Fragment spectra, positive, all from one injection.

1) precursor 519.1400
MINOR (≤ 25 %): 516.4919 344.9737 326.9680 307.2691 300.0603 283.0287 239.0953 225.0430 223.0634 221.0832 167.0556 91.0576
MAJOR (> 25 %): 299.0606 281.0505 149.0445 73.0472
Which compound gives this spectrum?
Unknown. Retention time: 797 s.

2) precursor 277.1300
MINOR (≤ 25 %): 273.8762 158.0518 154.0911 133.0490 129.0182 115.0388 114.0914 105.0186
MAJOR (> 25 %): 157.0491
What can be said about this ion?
C12H20O7, seen as [M+H]+; assigned to Triethyl citrate, CCOC(=O)CC(O)(CC(=O)OCC)C(=O)OCC. Likely class: Carboxylic acids and derivatives. Estimated probability 0.92. Retention time: 802 s.
Ranked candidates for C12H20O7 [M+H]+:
Triethyl citrate, CCOC(=O)CC(O)(CC(=O)OCC)C(=O)OCC: 0.92
none of these: 0.08
Peak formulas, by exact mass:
105.0186 C3H5O4+
115.0388 C5H7O3+
129.0182 C5H5O4+
133.0490 C5H9O4+
157.0491 C7H9O4+

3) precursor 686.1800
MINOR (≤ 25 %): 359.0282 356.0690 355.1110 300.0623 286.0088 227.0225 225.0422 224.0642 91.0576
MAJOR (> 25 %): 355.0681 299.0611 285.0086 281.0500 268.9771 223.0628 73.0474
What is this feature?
Unassigned. Retention time: 764 s.

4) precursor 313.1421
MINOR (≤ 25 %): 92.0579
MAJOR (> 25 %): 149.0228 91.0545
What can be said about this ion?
Benzyl butyl phthalate, CCCCOC(=O)c1ccccc1C(=O)OCc1ccccc1 or a close isomer (C19H20O4, [M+H]+). Likely class: Benzene and substituted derivatives. Estimated probability 0.96. Retention time: 834 s.
Ranked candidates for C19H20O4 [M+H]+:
Benzyl butyl phthalate, CCCCOC(=O)c1ccccc1C(=O)OCc1ccccc1: 0.47
none of these: 0.53
Peak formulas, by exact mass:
91.0545 C7H7+
149.0228 C8H5O3+

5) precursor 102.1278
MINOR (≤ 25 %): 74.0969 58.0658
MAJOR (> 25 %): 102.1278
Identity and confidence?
Ion C6H16N+, likely [M+H]+ of C6H15N; structure open. Likely class: Organonitrogen compounds. Estimated probability 0.91. Retention time: 815 s.
Ranked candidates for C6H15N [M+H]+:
Triethylamine, CCN(CC)CC: 0.45
none of these: 0.55
Peak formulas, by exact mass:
58.0658 C3H8N+
74.0969 C4H12N+
102.1278 precursor

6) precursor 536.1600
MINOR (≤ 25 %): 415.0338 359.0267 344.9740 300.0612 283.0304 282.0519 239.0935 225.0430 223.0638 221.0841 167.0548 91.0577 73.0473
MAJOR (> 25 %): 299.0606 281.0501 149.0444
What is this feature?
No confident match or formula. Retention time: 788 s.

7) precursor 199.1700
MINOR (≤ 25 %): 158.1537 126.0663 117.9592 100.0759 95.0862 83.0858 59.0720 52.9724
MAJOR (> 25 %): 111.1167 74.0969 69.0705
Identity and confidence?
Ion C12H23O2+, likely [M+H]+ of C12H22O2; structure open. Estimated probability 0.96. Retention time: 846 s.
Peak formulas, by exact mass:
69.0705 C5H9+
83.0858 C6H11+
95.0862 C7H11+
111.1167 C8H15+

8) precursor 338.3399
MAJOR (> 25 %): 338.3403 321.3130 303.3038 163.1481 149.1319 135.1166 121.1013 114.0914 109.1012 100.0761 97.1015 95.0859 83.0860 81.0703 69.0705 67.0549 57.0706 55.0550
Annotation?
[M+H]+ of FA 22:1 amide, C22H43NO; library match, given at the level the spectrum supports. The chain is known only by its carbons and double bonds. Retention time: 819 s.
Peak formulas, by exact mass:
55.0550 C4H7+
57.0706 C4H9+
67.0549 C5H7+
69.0705 C5H9+
81.0703 C6H9+
83.0860 C6H11+
95.0859 C7H11+
97.1015 C7H13+
100.0761 C5H10NO+
109.1012 C8H13+
114.0914 C6H12NO+
121.1013 C9H13+
135.1166 C10H15+
149.1319 C11H17+
163.1481 C12H19+
303.3038 C22H39+
321.3130 C22H41O+
338.3403 precursor

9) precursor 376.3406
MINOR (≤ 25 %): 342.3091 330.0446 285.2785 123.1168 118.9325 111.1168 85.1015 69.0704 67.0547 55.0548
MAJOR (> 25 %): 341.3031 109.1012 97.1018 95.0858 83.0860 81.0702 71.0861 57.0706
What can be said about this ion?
[M+NH4]+ of C21H42O4. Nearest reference: MG 18:0; the fit is partial. The spectrum gives chain length, not branching or attachment site. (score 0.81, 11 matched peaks). Retention time: 765 s.
Peak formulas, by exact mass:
71.0861 C5H11+
81.0702 C6H9+
83.0860 C6H11+
85.1015 C6H13+
95.0858 C7H11+
97.1018 C7H13+
109.1012 C8H13+
111.1168 C8H15+
123.1168 C9H15+
285.2785 C18H37O2+
341.3031 C21H41O3+

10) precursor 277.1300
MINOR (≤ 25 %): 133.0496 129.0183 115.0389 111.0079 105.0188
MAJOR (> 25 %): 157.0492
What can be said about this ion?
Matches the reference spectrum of Triethyl citrate. Formula C12H20O7, ion [M+H]+, structure CCOC(=O)CC(O)(CC(=O)OCC)C(=O)OCC. Compound class: Organic acids and derivatives / Carboxylic acids and derivatives. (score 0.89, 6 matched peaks). Retention time: 843 s.
Peak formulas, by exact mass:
105.0188 C3H5O4+
111.0079 C5H3O3+
115.0389 C5H7O3+
129.0183 C5H5O4+
133.0496 C5H9O4+
157.0492 C7H9O4+

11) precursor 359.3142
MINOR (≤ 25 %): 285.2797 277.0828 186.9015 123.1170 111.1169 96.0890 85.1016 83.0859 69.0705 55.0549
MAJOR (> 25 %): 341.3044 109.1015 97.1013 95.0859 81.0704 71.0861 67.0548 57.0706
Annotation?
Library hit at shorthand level: MG 18:0 | C21H42O4 | [M+H]+. Compound class: monoacylglycerol. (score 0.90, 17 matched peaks). Retention time: 764 s.
Peak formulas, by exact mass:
55.0549 C4H7+
57.0706 C4H9+
67.0548 C5H7+
69.0705 C5H9+
71.0861 C5H11+
81.0704 C6H9+
83.0859 C6H11+
85.1016 C6H13+
95.0859 C7H11+
97.1013 C7H13+
109.1015 C8H13+
111.1169 C8H15+
123.1170 C9H15+
285.2797 C18H37O2+
341.3044 C21H41O3+

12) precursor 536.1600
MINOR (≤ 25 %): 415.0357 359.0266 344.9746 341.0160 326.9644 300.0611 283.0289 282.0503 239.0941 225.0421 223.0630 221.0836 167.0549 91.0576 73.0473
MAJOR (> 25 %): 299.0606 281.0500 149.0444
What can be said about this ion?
No annotation. Retention time: 799 s.

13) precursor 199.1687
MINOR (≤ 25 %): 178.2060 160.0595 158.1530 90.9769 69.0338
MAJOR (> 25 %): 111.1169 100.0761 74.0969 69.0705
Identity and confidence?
Ion C12H23O2+, likely [M+H]+ of C12H22O2; structure open. Estimated probability 0.96. Retention time: 835 s.
Peak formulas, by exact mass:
69.0338 C4H5O+
69.0705 C5H9+
111.1169 C8H15+

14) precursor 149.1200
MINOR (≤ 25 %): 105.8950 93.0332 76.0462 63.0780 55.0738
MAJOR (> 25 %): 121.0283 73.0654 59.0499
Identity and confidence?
No annotation. Retention time: 804 s.

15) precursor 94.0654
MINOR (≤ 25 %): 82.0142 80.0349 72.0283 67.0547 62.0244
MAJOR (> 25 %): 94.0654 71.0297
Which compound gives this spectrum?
Not annotated. Retention time: 856 s.

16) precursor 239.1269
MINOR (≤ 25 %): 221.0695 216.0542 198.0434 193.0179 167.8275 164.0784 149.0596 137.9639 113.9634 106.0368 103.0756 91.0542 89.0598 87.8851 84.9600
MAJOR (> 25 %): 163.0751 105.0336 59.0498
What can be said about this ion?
Ion C13H19O4+, likely [M+H]+ of C13H18O4; structure open. Estimated probability 0.97. Retention time: 858 s.
Ranked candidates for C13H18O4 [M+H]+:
2-[2-(2-methoxyethoxy)ethoxy]-1-phenylethanone, COCCOCCOCC(=O)c1ccccc1: 0.14
1-(2-hydroxypropoxy)propan-2-yl benzoate, CC(O)COCC(C)OC(=O)c1ccccc1: 0.09
none of these: 0.77
Peak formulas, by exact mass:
59.0498 C3H7O+
89.0598 C4H9O2+
91.0542 C7H7+
103.0756 C5H11O2+
105.0336 C7H5O+
149.0596 C9H9O2+
163.0751 C10H11O2+

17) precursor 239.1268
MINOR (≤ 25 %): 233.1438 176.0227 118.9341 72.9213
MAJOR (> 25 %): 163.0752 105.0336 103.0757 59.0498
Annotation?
Ion C13H19O4+, likely [M+H]+ of C13H18O4; structure open. Estimated probability 0.97. Retention time: 845 s.
Ranked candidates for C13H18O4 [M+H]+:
2-[2-(2-methoxyethoxy)ethoxy]-1-phenylethanone, COCCOCCOCC(=O)c1ccccc1: 0.14
1-(2-hydroxypropoxy)propan-2-yl benzoate, CC(O)COCC(C)OC(=O)c1ccccc1: 0.09
none of these: 0.77
Peak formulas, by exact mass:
59.0498 C3H7O+
103.0757 C5H11O2+
105.0336 C7H5O+
163.0752 C10H11O2+

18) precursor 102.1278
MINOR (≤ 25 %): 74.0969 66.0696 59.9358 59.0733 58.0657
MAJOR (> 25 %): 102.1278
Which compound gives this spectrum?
Ion C6H16N+, likely [M+H]+ of C6H15N; structure open. Likely class: Organonitrogen compounds. Estimated probability 0.98. Retention time: 794 s.
Ranked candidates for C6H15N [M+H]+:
Triethylamine, CCN(CC)CC: 0.41
hexylamine, CCCCCCN: 0.18
diethyl-methanidyl-methylazanium, [CH2-][N+](C)(CC)CC: 0.03
none of these: 0.38
Peak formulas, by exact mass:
58.0657 C3H8N+
74.0969 C4H12N+
102.1278 precursor

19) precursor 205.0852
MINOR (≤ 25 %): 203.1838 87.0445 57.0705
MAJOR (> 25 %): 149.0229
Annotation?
The ion is C12H13O3+. Likely class: Benzene and substituted derivatives. Estimated probability 0.92. Retention time: 839 s.
Ranked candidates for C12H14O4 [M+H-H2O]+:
Diethyl phthalate, CCOC(=O)c1ccccc1C(=O)OCC: 0.30
Monobutyl phthalate, CCCCOC(=O)c1ccccc1C(=O)O: 0.06
none of these: 0.64
Peak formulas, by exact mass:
57.0705 C4H9+
87.0445 C4H7O2+
149.0229 C8H5O3+

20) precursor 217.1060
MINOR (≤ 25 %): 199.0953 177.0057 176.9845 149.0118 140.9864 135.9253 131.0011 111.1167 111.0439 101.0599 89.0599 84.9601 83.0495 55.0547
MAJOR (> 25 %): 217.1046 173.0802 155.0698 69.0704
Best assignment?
The ion is C10H17O5+. Estimated probability 0.93. Retention time: 859 s.
Peak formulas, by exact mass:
55.0547 C4H7+
69.0704 C5H9+
83.0495 C5H7O+
89.0599 C4H9O2+
101.0599 C5H9O2+
111.0439 C6H7O2+
111.1167 C8H15+
155.0698 C8H11O3+
173.0802 C8H13O4+
199.0953 C10H15O4+
217.1046 precursor

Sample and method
Organisms in the study include: Bacteria, Fungi
MS platform: Q Exactive Plus
Material: building material coupon swab
Setting: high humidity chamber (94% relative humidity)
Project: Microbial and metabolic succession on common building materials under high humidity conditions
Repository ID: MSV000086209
